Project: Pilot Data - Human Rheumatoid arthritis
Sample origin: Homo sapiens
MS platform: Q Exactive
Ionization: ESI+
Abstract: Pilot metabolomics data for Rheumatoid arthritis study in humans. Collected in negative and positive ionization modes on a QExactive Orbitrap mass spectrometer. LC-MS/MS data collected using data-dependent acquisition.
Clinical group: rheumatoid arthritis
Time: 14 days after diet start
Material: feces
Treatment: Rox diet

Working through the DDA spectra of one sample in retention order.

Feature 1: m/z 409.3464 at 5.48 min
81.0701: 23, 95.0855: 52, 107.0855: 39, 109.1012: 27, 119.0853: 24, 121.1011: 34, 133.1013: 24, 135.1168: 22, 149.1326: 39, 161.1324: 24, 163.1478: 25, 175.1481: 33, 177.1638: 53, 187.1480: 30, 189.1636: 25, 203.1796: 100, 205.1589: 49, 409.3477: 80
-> Ion formula C29H45O+; adduct and structure open. Class: Prenol lipids. Confidence 0.99.
Assigned peaks: 81.0701: C6H9+; 95.0855: C7H11+; 107.0855: C8H11+; 109.1012: C8H13+; 119.0853: C9H11+; 121.1011: C9H13+; 133.1013: C10H13+; 135.1168: C10H15+; 149.1326: C11H17+; 161.1324: C12H17+; 163.1478: C12H19+; 175.1481: C13H19+; 177.1638: C13H21+; 187.1480: C14H19+; 189.1636: C14H21+; 203.1796: C15H23+; 205.1589: C14H21O+; 409.3477: C29H45O+ (precursor)

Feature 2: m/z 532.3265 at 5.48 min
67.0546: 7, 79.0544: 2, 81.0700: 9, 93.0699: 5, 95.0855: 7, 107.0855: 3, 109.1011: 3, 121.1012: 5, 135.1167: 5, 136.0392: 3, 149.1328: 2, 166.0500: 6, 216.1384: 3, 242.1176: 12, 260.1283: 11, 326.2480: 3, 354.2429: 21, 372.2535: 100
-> Ion formula C30H46NO7+; adduct and structure open. Confidence 0.91.
Assigned peaks: 67.0546: C5H7+; 81.0700: C6H9+; 93.0699: C7H9+; 95.0855: C7H11+; 121.1012: C9H13+; 135.1167: C10H15+; 166.0500: C8H8NO3+; 242.1176: C15H16NO2+; 260.1283: C15H18NO3+; 354.2429: C23H32NO2+ (loss of C7H14O5); 372.2535: C23H34NO3+ (loss of C7H12O4)

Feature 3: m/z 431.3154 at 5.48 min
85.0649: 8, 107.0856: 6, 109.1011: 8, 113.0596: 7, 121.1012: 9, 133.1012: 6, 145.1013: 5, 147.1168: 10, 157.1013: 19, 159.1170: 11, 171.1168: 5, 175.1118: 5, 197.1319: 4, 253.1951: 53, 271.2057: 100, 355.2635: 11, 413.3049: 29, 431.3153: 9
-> Ion formula C27H43O4+; adduct and structure open. Class: Steroids and steroid derivatives. Confidence 1.00.
Assigned peaks: 85.0649: C5H9O+; 107.0856: C8H11+; 109.1011: C8H13+; 113.0596: C6H9O2+; 121.1012: C9H13+; 133.1012: C10H13+; 145.1013: C11H13+; 147.1168: C11H15+; 157.1013: C12H13+; 159.1170: C12H15+; 171.1168: C13H15+; 175.1118: C12H15O+; 253.1951: C19H25+ (loss of C8H18O4); 271.2057: C19H27O+ (loss of C8H16O3); 355.2635: C24H35O2+ (loss of C3H8O2); 413.3049: C27H41O3+ (loss of H2O); 431.3153: C27H43O4+ (precursor)

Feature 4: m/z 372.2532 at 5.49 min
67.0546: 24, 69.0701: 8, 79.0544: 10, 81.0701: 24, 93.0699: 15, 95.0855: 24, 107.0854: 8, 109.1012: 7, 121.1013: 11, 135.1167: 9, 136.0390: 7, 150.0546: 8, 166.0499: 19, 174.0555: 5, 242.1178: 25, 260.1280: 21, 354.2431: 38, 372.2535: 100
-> Ion formula C23H34NO3+; adduct and structure open. Confidence 0.99. Possibly an in-source product of 2.
Assigned peaks: 67.0546: C5H7+; 69.0701: C5H9+; 79.0544: C6H7+; 81.0701: C6H9+; 93.0699: C7H9+; 95.0855: C7H11+; 107.0854: C8H11+; 109.1012: C8H13+; 121.1013: C9H13+; 135.1167: C10H15+; 136.0390: C7H6NO2+; 150.0546: C8H8NO2+; 166.0499: C8H8NO3+; 174.0555: C10H8NO2+ (loss of C13H26O); 242.1178: C15H16NO2+ (loss of C8H18O); 260.1280: C15H18NO3+ (loss of C8H16); 354.2431: C23H32NO2+ (loss of H2O); 372.2535: C23H34NO3+ (precursor)

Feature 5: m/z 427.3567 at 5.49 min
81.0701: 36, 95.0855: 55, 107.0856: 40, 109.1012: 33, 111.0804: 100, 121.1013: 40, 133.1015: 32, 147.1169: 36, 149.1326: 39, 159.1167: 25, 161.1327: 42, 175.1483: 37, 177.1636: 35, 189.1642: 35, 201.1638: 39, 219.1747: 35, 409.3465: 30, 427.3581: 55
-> Ion formula C29H47O2+; adduct and structure open. Confidence 1.00.
Assigned peaks: 81.0701: C6H9+; 95.0855: C7H11+; 107.0856: C8H11+; 109.1012: C8H13+; 111.0804: C7H11O+; 121.1013: C9H13+; 133.1015: C10H13+; 147.1169: C11H15+; 149.1326: C11H17+; 159.1167: C12H15+; 161.1327: C12H17+; 175.1483: C13H19+; 177.1636: C13H21+; 189.1642: C14H21+; 201.1638: C15H21+; 219.1747: C15H23O+; 409.3465: C29H45O+ (loss of H2O); 427.3581: C29H47O2+ (precursor)

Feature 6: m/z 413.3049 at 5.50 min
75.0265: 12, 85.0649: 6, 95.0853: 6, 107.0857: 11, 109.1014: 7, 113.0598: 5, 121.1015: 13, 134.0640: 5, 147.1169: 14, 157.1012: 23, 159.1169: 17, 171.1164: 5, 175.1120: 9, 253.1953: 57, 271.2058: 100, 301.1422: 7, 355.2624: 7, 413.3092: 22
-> Level 3: related to the [M+H]+ ion of diosgenin, CC1CCC2(OC1)OC1CC3C4CC=C5CC(O)CCC5(C)C4CCC3(C)C1C2C, with -H2 (-2.0157 Da). Formula C27H40O3, [M+H]+. The link is tentative. May be an in-source fragment of 3.
Assigned peaks: 95.0853: C7H11+; 107.0857: C8H11+; 109.1014: C8H13+; 121.1015: C9H13+; 147.1169: C11H15+; 157.1012: C12H13+; 159.1169: C12H15+; 171.1164: C13H15+; 175.1120: C12H15O+; 253.1953: C19H25+ (loss of C8H16O3); 271.2058: C19H27O+ (loss of C8H14O2); 413.3092: C27H41O3+ (precursor)

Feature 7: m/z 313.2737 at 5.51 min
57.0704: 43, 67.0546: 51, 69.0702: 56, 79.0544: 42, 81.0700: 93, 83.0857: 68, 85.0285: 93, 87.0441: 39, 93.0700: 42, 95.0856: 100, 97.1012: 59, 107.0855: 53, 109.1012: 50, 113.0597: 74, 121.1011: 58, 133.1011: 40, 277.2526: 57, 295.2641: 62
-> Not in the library, but it fragments like FA 18:1 offset by +30.0106 = +CH2O. Ion C19H37O3+, neutral C19H36O3. The link is tentative.
Assigned peaks: 57.0704: C4H9+; 67.0546: C5H7+; 69.0702: C5H9+; 79.0544: C6H7+; 81.0700: C6H9+; 83.0857: C6H11+; 87.0441: C4H7O2+; 93.0700: C7H9+; 95.0856: C7H11+; 97.1012: C7H13+; 107.0855: C8H11+; 109.1012: C8H13+; 121.1011: C9H13+ (loss of C10H24O3); 133.1011: C10H13+ (loss of C9H24O3); 277.2526: C19H33O+ (loss of 2 H2O); 295.2641: C19H35O2+ (loss of H2O)

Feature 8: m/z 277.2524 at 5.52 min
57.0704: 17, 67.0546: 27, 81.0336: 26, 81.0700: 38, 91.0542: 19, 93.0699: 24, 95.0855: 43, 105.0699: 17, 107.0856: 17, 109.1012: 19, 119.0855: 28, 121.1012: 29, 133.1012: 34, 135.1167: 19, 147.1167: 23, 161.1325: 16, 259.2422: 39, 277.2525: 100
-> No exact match. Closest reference: b-Caryophyllene oxide, C=C1CCC2OC2(C)CCC2C1CC2(C)C ([M+H]+ 221.1900), shifted by +56.0626 (+C4H8). That gives C19H32O ([M+H]+). May be an in-source fragment of 7.
Assigned peaks: 57.0704: C4H9+; 67.0546: C5H7+; 81.0700: C6H9+ (loss of C13H24O); 91.0542: C7H7+ (loss of C12H26O); 93.0699: C7H9+ (loss of C12H24O); 95.0855: C7H11+ (loss of C12H22O); 105.0699: C8H9+ (loss of C11H24O); 107.0856: C8H11+ (loss of C11H22O); 109.1012: C8H13+ (loss of C11H20O); 119.0855: C9H11+ (loss of C10H22O); 121.1012: C9H13+ (loss of C10H20O); 133.1012: C10H13+ (loss of C9H20O); 135.1167: C10H15+ (loss of C9H18O); 147.1167: C11H15+ (loss of C8H18O); 161.1325: C12H17+ (loss of C7H16O); 259.2422: C19H31+ (loss of H2O); 277.2525: C19H33O+ (precursor)

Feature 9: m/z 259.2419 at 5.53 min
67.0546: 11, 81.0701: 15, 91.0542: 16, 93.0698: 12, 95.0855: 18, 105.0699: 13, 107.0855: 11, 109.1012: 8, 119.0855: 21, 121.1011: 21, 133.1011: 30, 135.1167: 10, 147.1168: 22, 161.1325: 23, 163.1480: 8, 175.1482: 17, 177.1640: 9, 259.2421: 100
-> Ion formula C19H31+; adduct and structure open. Confidence 0.95.
Assigned peaks: 67.0546: C5H7+ (loss of C14H24); 81.0701: C6H9+ (loss of C13H22); 91.0542: C7H7+ (loss of C12H24); 93.0698: C7H9+ (loss of C12H22); 95.0855: C7H11+ (loss of C12H20); 105.0699: C8H9+ (loss of C11H22); 107.0855: C8H11+ (loss of C11H20); 109.1012: C8H13+ (loss of C11H18); 119.0855: C9H11+ (loss of C10H20); 121.1011: C9H13+ (loss of C10H18); 133.1011: C10H13+ (loss of C9H18); 135.1167: C10H15+ (loss of C9H16); 147.1168: C11H15+ (loss of C8H16); 161.1325: C12H17+ (loss of C7H14); 163.1480: C12H19+ (loss of C7H12); 175.1482: C13H19+ (loss of C6H12); 177.1640: C13H21+ (loss of C6H10); 259.2421: C19H31+ (precursor)

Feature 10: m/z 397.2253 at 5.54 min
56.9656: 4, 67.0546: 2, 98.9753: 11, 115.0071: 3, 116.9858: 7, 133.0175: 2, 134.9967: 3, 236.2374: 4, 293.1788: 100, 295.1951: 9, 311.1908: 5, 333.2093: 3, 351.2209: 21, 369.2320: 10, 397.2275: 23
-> No confident match or formula.

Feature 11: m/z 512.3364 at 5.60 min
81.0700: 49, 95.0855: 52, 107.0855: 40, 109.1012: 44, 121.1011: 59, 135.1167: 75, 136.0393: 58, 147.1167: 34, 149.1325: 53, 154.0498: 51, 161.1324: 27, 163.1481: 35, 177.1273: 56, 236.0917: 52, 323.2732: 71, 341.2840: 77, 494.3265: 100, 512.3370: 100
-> Ion formula C31H46NO5+; adduct and structure open. Class: Steroids and steroid derivatives. Confidence 0.98.
Assigned peaks: 81.0700: C6H9+; 95.0855: C7H11+; 107.0855: C8H11+; 109.1012: C8H13+; 121.1011: C9H13+; 135.1167: C10H15+; 136.0393: C7H6NO2+; 147.1167: C11H15+; 149.1325: C11H17+; 154.0498: C7H8NO3+; 161.1324: C12H17+; 163.1481: C12H19+; 177.1273: C12H17O+; 236.0917: C12H14NO4+; 323.2732: C24H35+ (loss of C7H11NO5); 341.2840: C24H37O+ (loss of C7H9NO4); 494.3265: C31H44NO4+ (loss of H2O); 512.3370: C31H46NO5+ (precursor)

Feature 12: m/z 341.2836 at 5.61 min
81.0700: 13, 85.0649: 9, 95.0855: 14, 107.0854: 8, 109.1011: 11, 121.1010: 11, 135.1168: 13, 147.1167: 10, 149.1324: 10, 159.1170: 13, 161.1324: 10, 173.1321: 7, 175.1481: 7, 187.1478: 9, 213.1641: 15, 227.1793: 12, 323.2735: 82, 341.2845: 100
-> Ion formula C24H37O+; adduct and structure open. Confidence 1.00.
Assigned peaks: 81.0700: C6H9+; 85.0649: C5H9O+; 95.0855: C7H11+; 107.0854: C8H11+; 109.1011: C8H13+; 121.1010: C9H13+; 135.1168: C10H15+; 147.1167: C11H15+ (loss of C13H22O); 149.1324: C11H17+ (loss of C13H20O); 159.1170: C12H15+ (loss of C12H22O); 161.1324: C12H17+ (loss of C12H20O); 173.1321: C13H17+ (loss of C11H20O); 175.1481: C13H19+ (loss of C11H18O); 187.1478: C14H19+ (loss of C10H18O); 213.1641: C16H21+ (loss of C8H16O); 227.1793: C17H23+ (loss of C7H14O); 323.2735: C24H35+ (loss of H2O); 341.2845: C24H37O+ (precursor)

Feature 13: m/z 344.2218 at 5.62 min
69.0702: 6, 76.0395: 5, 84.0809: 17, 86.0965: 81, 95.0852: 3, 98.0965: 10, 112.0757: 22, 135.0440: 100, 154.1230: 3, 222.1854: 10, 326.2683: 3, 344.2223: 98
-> Putatively Piperolein B (C21H29NO3, [M+H]+): O=C(CCCCCCC=Cc1ccc2c(c1)OCO2)N1CCCCC1. Compound class: Benzodioxoles.
Assigned peaks: 69.0702: C5H9+; 84.0809: C5H10N+ tetrahydropyridinium (piperidine type); 86.0965: C5H12N+ (*N1CCCCC1); 98.0965: C6H12N+; 112.0757: C6H10NO+ (*C(=O)N1CCCCC1); 135.0440: C8H7O2+; 154.1230: C9H16NO+ (*CCCC(=O)N1CCCCC1); 222.1854: C14H24NO+ (*C=CCCCCCCC(=O)N1CCCCC1); 344.2223: C21H30NO3+ (precursor)

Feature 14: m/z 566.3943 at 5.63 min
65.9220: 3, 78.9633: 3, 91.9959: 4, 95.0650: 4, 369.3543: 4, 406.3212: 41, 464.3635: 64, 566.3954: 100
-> No annotation.

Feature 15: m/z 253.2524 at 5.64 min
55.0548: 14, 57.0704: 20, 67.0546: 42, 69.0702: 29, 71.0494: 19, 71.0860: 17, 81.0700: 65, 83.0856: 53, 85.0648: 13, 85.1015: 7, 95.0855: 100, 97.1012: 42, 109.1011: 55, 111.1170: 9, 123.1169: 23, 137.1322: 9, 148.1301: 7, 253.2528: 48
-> Ion formula C17H33O+; adduct and structure open. Confidence 1.00.
Assigned peaks: 55.0548: C4H7+ (loss of C13H26O); 57.0704: C4H9+ (loss of C13H24O); 67.0546: C5H7+ (loss of C12H26O); 69.0702: C5H9+ (loss of C12H24O); 71.0494: C4H7O+ (loss of C13H26); 71.0860: C5H11+ (loss of C12H22O); 81.0700: C6H9+ (loss of C11H24O); 83.0856: C6H11+ (loss of C11H22O); 85.0648: C5H9O+ (loss of C12H24); 85.1015: C6H13+ (loss of C11H20O); 95.0855: C7H11+ (loss of C10H22O); 97.1012: C7H13+ (loss of C10H20O); 109.1011: C8H13+ (loss of C9H20O); 111.1170: C8H15+ (loss of C9H18O); 123.1169: C9H15+ (loss of C8H18O); 137.1322: C10H17+ (loss of C7H16O); 253.2528: C17H33O+ (precursor)

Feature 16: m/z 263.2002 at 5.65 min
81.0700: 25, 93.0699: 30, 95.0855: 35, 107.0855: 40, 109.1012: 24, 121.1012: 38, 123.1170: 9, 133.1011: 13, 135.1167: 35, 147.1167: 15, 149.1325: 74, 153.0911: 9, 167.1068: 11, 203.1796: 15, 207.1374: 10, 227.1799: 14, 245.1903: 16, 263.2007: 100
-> Ion formula C17H27O2+; adduct and structure open. Confidence 1.00.
Assigned peaks: 81.0700: C6H9+ (loss of C11H18O2); 93.0699: C7H9+ (loss of C10H18O2); 95.0855: C7H11+ (loss of C10H16O2); 107.0855: C8H11+ (loss of C9H16O2); 109.1012: C8H13+ (loss of C9H14O2); 121.1012: C9H13+ (loss of C8H14O2); 123.1170: C9H15+ (loss of C8H12O2); 133.1011: C10H13+ (loss of C7H14O2); 135.1167: C10H15+ (loss of C7H12O2); 147.1167: C11H15+ (loss of C6H12O2); 149.1325: C11H17+ (loss of C6H10O2); 153.0911: C9H13O2+ (loss of C8H14); 167.1068: C10H15O2+ (loss of C7H12); 203.1796: C15H23+ (loss of C2H4O2); 207.1374: C13H19O2+ (loss of C4H8); 227.1799: C17H23+ (loss of 2 H2O); 245.1903: C17H25O+ (loss of H2O); 263.2007: C17H27O2+ (precursor)

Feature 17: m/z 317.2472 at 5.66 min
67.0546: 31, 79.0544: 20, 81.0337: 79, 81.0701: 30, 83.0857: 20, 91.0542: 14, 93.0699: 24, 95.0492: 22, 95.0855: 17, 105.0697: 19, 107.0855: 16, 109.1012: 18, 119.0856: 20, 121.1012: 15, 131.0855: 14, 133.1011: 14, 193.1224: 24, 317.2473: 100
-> Ion formula C21H33O2+; adduct and structure open. Confidence 0.96.
Assigned peaks: 67.0546: C5H7+; 79.0544: C6H7+; 81.0337: C5H5O+; 81.0701: C6H9+; 83.0857: C6H11+; 91.0542: C7H7+; 93.0699: C7H9+; 95.0492: C6H7O+; 95.0855: C7H11+; 105.0697: C8H9+; 107.0855: C8H11+; 109.1012: C8H13+; 119.0856: C9H11+ (loss of C12H22O2); 121.1012: C9H13+ (loss of C12H20O2); 131.0855: C10H11+ (loss of C11H22O2); 133.1011: C10H13+ (loss of C11H20O2); 193.1224: C12H17O2+ (loss of C9H16); 317.2473: C21H33O2+ (precursor)

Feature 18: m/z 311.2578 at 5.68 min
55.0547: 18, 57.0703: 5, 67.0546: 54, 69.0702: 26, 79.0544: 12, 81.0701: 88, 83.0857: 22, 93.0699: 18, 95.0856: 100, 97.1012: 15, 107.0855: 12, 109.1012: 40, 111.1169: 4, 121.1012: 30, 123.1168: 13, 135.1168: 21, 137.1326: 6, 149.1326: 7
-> Ion formula C19H35O3+; adduct and structure open. Confidence 1.00.
Assigned peaks: 55.0547: C4H7+; 57.0703: C4H9+; 67.0546: C5H7+; 69.0702: C5H9+; 79.0544: C6H7+; 81.0701: C6H9+; 83.0857: C6H11+; 93.0699: C7H9+; 95.0856: C7H11+; 97.1012: C7H13+; 107.0855: C8H11+; 109.1012: C8H13+; 111.1169: C8H15+; 121.1012: C9H13+ (loss of C10H22O3); 123.1168: C9H15+ (loss of C10H20O3); 135.1168: C10H15+ (loss of C9H20O3); 137.1326: C10H17+ (loss of C9H18O3); 149.1326: C11H17+ (loss of C8H18O3)

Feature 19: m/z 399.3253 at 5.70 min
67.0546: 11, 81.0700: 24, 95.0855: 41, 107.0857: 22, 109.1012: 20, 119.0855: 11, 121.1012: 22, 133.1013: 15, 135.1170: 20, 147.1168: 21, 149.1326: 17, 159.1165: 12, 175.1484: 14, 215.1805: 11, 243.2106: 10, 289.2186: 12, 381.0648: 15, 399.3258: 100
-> Ion formula C27H43O2+; adduct and structure open. Class: Steroids and steroid derivatives. Confidence 1.00.
Ranked candidates: 7% 3-hydroxy-5-cholestenoic acid, CC(CCCC(C)C1CCC2C3CC=C4CC(O)CCC4(C)C3CCC12C)C(=O)O as [M+H-H2O]+; 7% 3beta,7beta-Dihydroxy-5beta-cholestan-26-oic acid, CC(CCCC(C)C1CCC2C3C(O)CC4CC(O)CCC4(C)C3CCC12C)C(=O)O as [M+H-2H2O]+; 7% 3beta,12alpha-Dihydroxy-5beta-cholestan-26-oic acid, CC(CCCC(C)C1CCC2C3CCC4CC(O)CCC4(C)C3CC(O)C12C)C(=O)O as [M+H-2H2O]+; 6% Bile acid, CCC1C(O)C2C3CCC(C(C)CC(C)C(=O)O)C3(C)CCC2C2(C)CCC(O)CC12 as [M+H-2H2O]+; 73% other
Assigned peaks: 67.0546: C5H7+; 81.0700: C6H9+; 95.0855: C7H11+; 107.0857: C8H11+; 109.1012: C8H13+; 119.0855: C9H11+; 121.1012: C9H13+; 133.1013: C10H13+; 135.1170: C10H15+; 147.1168: C11H15+; 149.1326: C11H17+; 159.1165: C12H15+; 175.1484: C13H19+; 243.2106: C18H27+ (loss of C9H16O2); 399.3258: C27H43O2+ (precursor)

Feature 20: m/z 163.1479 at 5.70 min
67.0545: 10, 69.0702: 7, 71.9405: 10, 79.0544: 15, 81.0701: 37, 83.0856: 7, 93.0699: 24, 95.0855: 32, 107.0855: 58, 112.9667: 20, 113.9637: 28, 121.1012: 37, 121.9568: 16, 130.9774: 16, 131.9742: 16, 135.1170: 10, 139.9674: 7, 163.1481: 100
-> Ion formula C12H19+; adduct and structure open. Confidence 0.99.
Assigned peaks: 67.0545: C5H7+ (loss of C7H12); 69.0702: C5H9+ (loss of C7H10); 79.0544: C6H7+ (loss of C6H12); 81.0701: C6H9+ (loss of C6H10); 83.0856: C6H11+ (loss of C6H8); 93.0699: C7H9+ (loss of C5H10); 95.0855: C7H11+ (loss of C5H8); 107.0855: C8H11+ (loss of C4H8); 121.1012: C9H13+ (loss of C3H6); 135.1170: C10H15+ (loss of C2H4); 163.1481: C12H19+ (precursor)

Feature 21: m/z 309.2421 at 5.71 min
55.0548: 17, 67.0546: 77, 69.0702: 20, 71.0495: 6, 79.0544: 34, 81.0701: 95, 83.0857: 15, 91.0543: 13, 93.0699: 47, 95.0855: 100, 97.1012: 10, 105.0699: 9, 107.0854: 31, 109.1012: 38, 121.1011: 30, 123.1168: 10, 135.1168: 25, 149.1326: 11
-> Ion formula C19H33O3+; adduct and structure open. Confidence 1.00.
Assigned peaks: 55.0548: C4H7+; 67.0546: C5H7+; 69.0702: C5H9+; 71.0495: C4H7O+; 79.0544: C6H7+; 81.0701: C6H9+; 83.0857: C6H11+; 91.0543: C7H7+; 93.0699: C7H9+; 95.0855: C7H11+; 97.1012: C7H13+; 105.0699: C8H9+; 107.0854: C8H11+; 109.1012: C8H13+; 121.1011: C9H13+ (loss of C10H20O3); 123.1168: C9H15+ (loss of C10H18O3); 135.1168: C10H15+ (loss of C9H18O3); 149.1326: C11H17+ (loss of C8H16O3)

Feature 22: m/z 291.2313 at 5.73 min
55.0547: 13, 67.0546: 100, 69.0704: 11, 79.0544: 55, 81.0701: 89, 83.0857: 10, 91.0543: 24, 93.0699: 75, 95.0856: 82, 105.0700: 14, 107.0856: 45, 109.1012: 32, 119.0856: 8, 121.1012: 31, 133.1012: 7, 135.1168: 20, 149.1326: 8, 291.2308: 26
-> Ion formula C19H31O2+; adduct and structure open. Confidence 1.00.
Assigned peaks: 55.0547: C4H7+; 67.0546: C5H7+; 69.0704: C5H9+; 79.0544: C6H7+; 81.0701: C6H9+; 83.0857: C6H11+; 91.0543: C7H7+; 93.0699: C7H9+ (loss of C12H22O2); 95.0856: C7H11+ (loss of C12H20O2); 105.0700: C8H9+ (loss of C11H22O2); 107.0856: C8H11+ (loss of C11H20O2); 109.1012: C8H13+ (loss of C11H18O2); 119.0856: C9H11+ (loss of C10H20O2); 121.1012: C9H13+ (loss of C10H18O2); 133.1012: C10H13+ (loss of C9H18O2); 135.1168: C10H15+ (loss of C9H16O2); 149.1326: C11H17+ (loss of C8H14O2); 291.2308: C19H31O2+ (precursor)

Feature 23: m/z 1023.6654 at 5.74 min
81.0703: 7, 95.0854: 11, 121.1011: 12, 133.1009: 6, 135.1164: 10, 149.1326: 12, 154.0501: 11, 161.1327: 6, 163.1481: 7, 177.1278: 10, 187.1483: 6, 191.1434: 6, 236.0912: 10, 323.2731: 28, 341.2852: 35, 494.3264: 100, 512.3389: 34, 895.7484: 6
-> Ion formula C62H91N2O10+; adduct and structure open. Confidence 0.93.
Assigned peaks: 81.0703: C6H9+; 95.0854: C7H11+; 121.1011: C9H13+; 133.1009: C10H13+; 135.1164: C10H15+; 149.1326: C11H17+; 154.0501: C7H8NO3+; 161.1327: C12H17+; 163.1481: C12H19+; 177.1278: C12H17O+; 187.1483: C14H19+; 191.1434: C13H19O+; 236.0912: C12H14NO4+; 323.2731: C24H35+; 341.2852: C24H37O+; 494.3264: C31H44NO4+

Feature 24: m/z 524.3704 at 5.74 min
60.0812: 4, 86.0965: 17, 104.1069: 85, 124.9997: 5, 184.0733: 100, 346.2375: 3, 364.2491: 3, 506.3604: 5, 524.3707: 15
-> Fragments are those of a lysophosphatidylcholine. Mass fits LPC 18:0, C26H54NO7P, as [M+H]+.
Assigned peaks: 86.0965: C5H12N+; 104.1069: C5H14NO+; 124.9997: C2H6O4P+; 184.0733: C5H15NO4P+; 506.3604: C26H53NO6P+ (loss of H2O); 524.3707: C26H55NO7P+ (precursor)

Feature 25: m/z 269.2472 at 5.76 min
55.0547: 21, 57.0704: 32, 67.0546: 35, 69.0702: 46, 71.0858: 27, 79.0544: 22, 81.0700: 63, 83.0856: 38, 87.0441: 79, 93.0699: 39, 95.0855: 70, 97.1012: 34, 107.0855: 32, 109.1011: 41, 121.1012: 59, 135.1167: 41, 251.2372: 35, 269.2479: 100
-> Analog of FA 16:1; mass difference +14.0157, +CH2. Ion C17H33O2+, neutral C17H32O2. Suggests one more CH2 (methylated form or homolog). The link is tentative.
Assigned peaks: 55.0547: C4H7+; 57.0704: C4H9+; 67.0546: C5H7+; 69.0702: C5H9+; 71.0858: C5H11+ (loss of C12H22O2); 79.0544: C6H7+ (loss of C11H26O2); 81.0700: C6H9+ (loss of C11H24O2); 83.0856: C6H11+ (loss of C11H22O2); 93.0699: C7H9+ (loss of C10H24O2); 95.0855: C7H11+ (loss of C10H22O2); 97.1012: C7H13+ (loss of C10H20O2); 107.0855: C8H11+ (loss of C9H22O2); 109.1011: C8H13+ (loss of C9H20O2); 121.1012: C9H13+ (loss of C8H20O2); 135.1167: C10H15+ (loss of C7H18O2); 251.2372: C17H31O+ (loss of H2O); 269.2479: C17H33O2+ (precursor)

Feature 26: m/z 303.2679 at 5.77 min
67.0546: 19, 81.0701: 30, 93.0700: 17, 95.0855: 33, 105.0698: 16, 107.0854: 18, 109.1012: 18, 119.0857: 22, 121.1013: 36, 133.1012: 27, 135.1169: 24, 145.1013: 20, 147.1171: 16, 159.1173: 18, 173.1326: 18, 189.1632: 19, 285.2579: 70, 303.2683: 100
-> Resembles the [M+H-H2O]+ spectrum of FA 20:3 (m/z 289.2526); the precursor differs by +CH2. Ion formula C21H35O+. Most simply one more CH2 (methylated form or homolog), position undetermined.
Assigned peaks: 67.0546: C5H7+; 81.0701: C6H9+; 93.0700: C7H9+; 95.0855: C7H11+; 105.0698: C8H9+ (loss of C13H26O); 107.0854: C8H11+ (loss of C13H24O); 109.1012: C8H13+ (loss of C13H22O); 119.0857: C9H11+ (loss of C12H24O); 121.1013: C9H13+ (loss of C12H22O); 133.1012: C10H13+ (loss of C11H22O); 135.1169: C10H15+ (loss of C11H20O); 145.1013: C11H13+ (loss of C10H22O); 147.1171: C11H15+ (loss of C10H20O); 159.1173: C12H15+ (loss of C9H20O); 173.1326: C13H17+ (loss of C8H18O); 189.1632: C14H21+ (loss of C7H14O); 285.2579: C21H33+ (loss of H2O); 303.2683: C21H35O+ (precursor)

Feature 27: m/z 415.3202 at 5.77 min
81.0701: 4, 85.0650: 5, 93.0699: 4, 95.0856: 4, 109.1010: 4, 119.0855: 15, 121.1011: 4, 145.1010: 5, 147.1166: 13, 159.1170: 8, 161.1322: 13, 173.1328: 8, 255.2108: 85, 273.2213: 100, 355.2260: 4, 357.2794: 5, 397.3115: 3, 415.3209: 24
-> Ion formula C27H43O3+; adduct and structure open. Confidence 1.00.
Assigned peaks: 81.0701: C6H9+; 85.0650: C5H9O+; 95.0856: C7H11+; 109.1010: C8H13+; 119.0855: C9H11+; 145.1010: C11H13+; 147.1166: C11H15+; 159.1170: C12H15+; 161.1322: C12H17+; 173.1328: C13H17+; 255.2108: C19H27+ (loss of C8H16O3); 273.2213: C19H29O+ (loss of C8H14O2); 357.2794: C24H37O2+ (loss of C3H6O); 415.3209: C27H43O3+ (precursor)

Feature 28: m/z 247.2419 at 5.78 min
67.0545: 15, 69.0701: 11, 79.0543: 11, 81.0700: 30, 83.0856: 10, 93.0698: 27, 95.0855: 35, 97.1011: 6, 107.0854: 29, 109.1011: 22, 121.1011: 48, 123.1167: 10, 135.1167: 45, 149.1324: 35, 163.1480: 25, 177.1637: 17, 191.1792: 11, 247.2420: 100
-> Ion formula C18H31+; adduct and structure open. Confidence 1.00.
Assigned peaks: 67.0545: C5H7+ (loss of C13H24); 69.0701: C5H9+ (loss of C13H22); 79.0543: C6H7+ (loss of C12H24); 81.0700: C6H9+ (loss of C12H22); 83.0856: C6H11+ (loss of C12H20); 93.0698: C7H9+ (loss of C11H22); 95.0855: C7H11+ (loss of C11H20); 97.1011: C7H13+ (loss of C11H18); 107.0854: C8H11+ (loss of C10H20); 109.1011: C8H13+ (loss of C10H18); 121.1011: C9H13+ (loss of C9H18); 123.1167: C9H15+ (loss of C9H16); 135.1167: C10H15+ (loss of C8H16); 149.1324: C11H17+ (loss of C7H14); 163.1480: C12H19+ (loss of C6H12); 177.1637: C13H21+ (loss of C5H10); 191.1792: C14H23+ (loss of C4H8); 247.2420: C18H31+ (precursor)

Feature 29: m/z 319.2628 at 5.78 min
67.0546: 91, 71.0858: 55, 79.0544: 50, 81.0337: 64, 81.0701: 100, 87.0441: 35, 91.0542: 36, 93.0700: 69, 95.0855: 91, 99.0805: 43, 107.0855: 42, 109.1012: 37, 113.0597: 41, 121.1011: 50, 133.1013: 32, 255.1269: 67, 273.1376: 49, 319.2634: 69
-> Ion formula C21H35O2+; adduct and structure open. Confidence 1.00.
Assigned peaks: 67.0546: C5H7+; 71.0858: C5H11+; 79.0544: C6H7+; 81.0337: C5H5O+; 81.0701: C6H9+; 87.0441: C4H7O2+; 91.0542: C7H7+; 93.0700: C7H9+; 95.0855: C7H11+; 99.0805: C6H11O+; 107.0855: C8H11+; 109.1012: C8H13+; 113.0597: C6H9O2+; 121.1011: C9H13+ (loss of C12H22O2); 133.1013: C10H13+ (loss of C11H22O2); 319.2634: C21H35O2+ (precursor)
